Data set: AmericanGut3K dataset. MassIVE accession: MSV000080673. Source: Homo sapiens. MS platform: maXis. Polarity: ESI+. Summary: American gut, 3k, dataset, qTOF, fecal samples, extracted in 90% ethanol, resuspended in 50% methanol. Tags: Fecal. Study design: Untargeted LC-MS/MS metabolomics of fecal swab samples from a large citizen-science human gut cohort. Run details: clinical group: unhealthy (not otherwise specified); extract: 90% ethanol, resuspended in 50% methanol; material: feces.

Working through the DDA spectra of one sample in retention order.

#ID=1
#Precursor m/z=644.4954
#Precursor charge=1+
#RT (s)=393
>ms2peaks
MZ=85.0998|INT=27
MZ=87.0455|INT=26
MZ=89.0594|INT=183 (C4H9O2+)
MZ=90.0632|INT=16
MZ=99.1157|INT=17 (C7H15+)
MZ=117.0931|INT=17
MZ=124.0814|INT=16
MZ=133.0857|INT=209
MZ=147.1162|INT=17 (C11H15+)
MZ=173.1320|INT=20 (C13H17+)
MZ=177.1114|INT=95
MZ=213.2217|INT=20 (C14H29O+)
MZ=219.1217|INT=14 (C10H19O5+)
MZ=221.1386|INT=35 (C10H21O5+)
MZ=227.2016|INT=17
MZ=257.2432|INT=23
MZ=301.2728|INT=49 (C18H37O3+)
MZ=303.2316|INT=19 (C20H31O2+)
MZ=329.2456|INT=15 (C22H33O2+)
MZ=583.4511|INT=15
MZ=592.3789|INT=17
MZ=592.8857|INT=15
MZ=593.3776|INT=18
MZ=627.4705|INT=213 (C32H67O11+)
MZ=628.4731|INT=84
MZ=629.4788|INT=15
MZ=641.3451|INT=50
MZ=644.4940|INT=999 (precursor)
END
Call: Ion C32H70NO11+, likely [M+NH4]+ of C32H66O11; structure open. Class: Organooxygen compounds. Estimated probability 0.95.
Chance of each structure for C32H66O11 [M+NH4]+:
0.51 CCCCCCCCCCCCOCCOCCOCCOCCOCCOCCOCCOCCOCCOCCO
0.49 none of these

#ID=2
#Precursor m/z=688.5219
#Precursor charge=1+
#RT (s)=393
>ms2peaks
MZ=85.1006|INT=77 (C6H13+)
MZ=87.0436|INT=30 (C4H7O2+)
MZ=89.0587|INT=348 (C4H9O2+)
MZ=99.1128|INT=35
MZ=113.1333|INT=36
MZ=133.0857|INT=357
MZ=169.1947|INT=50 (C12H25+)
MZ=177.1120|INT=119
MZ=213.2225|INT=39
MZ=221.1382|INT=30 (C10H21O5+)
MZ=227.2023|INT=58
MZ=247.2020|INT=28
MZ=291.2326|INT=34 (C19H31O2+)
MZ=301.2722|INT=37 (C18H37O3+)
MZ=303.2295|INT=65 (C20H31O2+)
MZ=397.2403|INT=33
MZ=589.4333|INT=225 (C32H61O9+)
MZ=590.4362|INT=54
MZ=591.4416|INT=30 (C32H63O9+)
MZ=611.4722|INT=57 (C32H67O10+)
MZ=636.4133|INT=40
MZ=671.4932|INT=180 (C34H71O12+)
MZ=672.5036|INT=69
MZ=685.4099|INT=52
MZ=685.4608|INT=27
MZ=686.4148|INT=30
MZ=686.5006|INT=37
MZ=688.5220|INT=999 (precursor)
END
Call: Ion C34H74NO12+, likely [M+NH4]+ of C34H70O12; structure open. Class: Organooxygen compounds. Estimated probability 0.91.
Chance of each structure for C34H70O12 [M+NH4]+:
0.45 CCCCCCCCCCCCOCCOCCOCCOCCOCCOCCOCCOCCOCCOCCOCCO
0.55 none of these

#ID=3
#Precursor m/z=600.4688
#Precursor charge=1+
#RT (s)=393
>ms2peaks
MZ=85.1009|INT=119 (C6H13+)
MZ=87.0420|INT=58
MZ=89.0597|INT=379 (C4H9O2+)
MZ=90.0631|INT=26
MZ=131.0693|INT=38 (C6H11O3+)
MZ=133.0847|INT=318
MZ=166.0909|INT=33
MZ=177.1154|INT=121
MZ=213.2211|INT=27 (C14H29O+)
MZ=221.1370|INT=51 (C10H21O5+)
MZ=227.1997|INT=118 (C14H27O2+)
MZ=257.2402|INT=37
MZ=265.1640|INT=29 (C12H25O6+)
MZ=283.1727|INT=46 (C12H27O7+)
MZ=283.2627|INT=84 (C18H35O2+)
MZ=301.2757|INT=33
MZ=305.2476|INT=26 (C20H33O2+)
MZ=335.2594|INT=31
MZ=415.2483|INT=32
MZ=548.3555|INT=30
MZ=548.8583|INT=104
MZ=549.3544|INT=58
MZ=583.3806|INT=39
MZ=583.4449|INT=253
MZ=584.4384|INT=112 (C29H62NO10+)
MZ=585.4446|INT=40
MZ=597.4086|INT=47
MZ=600.4694|INT=999 (precursor)
END
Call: Composition C30H66NO10+; not identified further. Class: Organooxygen compounds. Estimated probability 0.99.

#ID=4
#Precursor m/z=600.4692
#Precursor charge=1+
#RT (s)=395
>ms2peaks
MZ=80.0530|INT=31
MZ=80.0923|INT=31
MZ=85.1007|INT=77 (C6H13+)
MZ=89.0595|INT=296 (C4H9O2+)
MZ=117.0913|INT=51 (C6H13O2+)
MZ=124.0789|INT=38
MZ=133.0851|INT=349
MZ=134.0833|INT=36
MZ=135.1151|INT=39
MZ=155.0985|INT=60
MZ=177.1134|INT=144
MZ=199.1238|INT=34
MZ=221.1407|INT=124 (C13H19NO2+•)
MZ=257.2444|INT=46
MZ=283.2574|INT=30
MZ=299.2583|INT=33 (C18H35O3+)
MZ=303.2324|INT=62 (C20H31O2+)
MZ=359.2984|INT=37
MZ=548.3529|INT=132
MZ=548.8553|INT=76
MZ=549.3516|INT=111
MZ=583.4406|INT=332 (C30H63O10+)
MZ=584.4438|INT=64
MZ=585.4460|INT=40
MZ=590.3734|INT=31
MZ=598.3458|INT=35
MZ=598.4589|INT=47
MZ=600.4692|INT=999 (precursor)
END
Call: Composition C30H66NO10+; not identified further. Estimated probability 1.00.

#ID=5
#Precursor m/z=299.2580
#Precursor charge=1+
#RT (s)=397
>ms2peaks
MZ=81.0694|INT=90 (C6H9+)
MZ=83.0851|INT=75 (C6H11+)
MZ=95.0852|INT=84 (C7H11+)
MZ=97.1005|INT=128 (C7H13+)
MZ=107.0847|INT=42 (C8H11+)
MZ=109.1004|INT=71 (C8H13+)
MZ=111.1144|INT=79
MZ=123.1158|INT=117 (C9H15+)
MZ=125.1330|INT=84 (C9H17+)
MZ=133.1020|INT=35
MZ=137.1314|INT=31 (C10H17+)
MZ=141.1270|INT=299 (C9H17O+)
MZ=151.1079|INT=40
MZ=161.1305|INT=34
MZ=163.1473|INT=32 (C12H19+)
MZ=179.1423|INT=30
MZ=179.1805|INT=30
MZ=181.1557|INT=30
MZ=207.1723|INT=40
MZ=235.2422|INT=48 (C17H31+)
MZ=245.2265|INT=124 (C18H29+)
MZ=253.2532|INT=287 (C17H33O+)
MZ=254.2596|INT=41
MZ=263.2381|INT=215 (C18H31O+)
MZ=264.2408|INT=32
MZ=281.2464|INT=174 (C18H33O2+)
MZ=282.2510|INT=51
MZ=299.2569|INT=999 (precursor)
END
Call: Composition C18H35O3+; not identified further. Class: Fatty Acyls. Estimated probability 1.00.
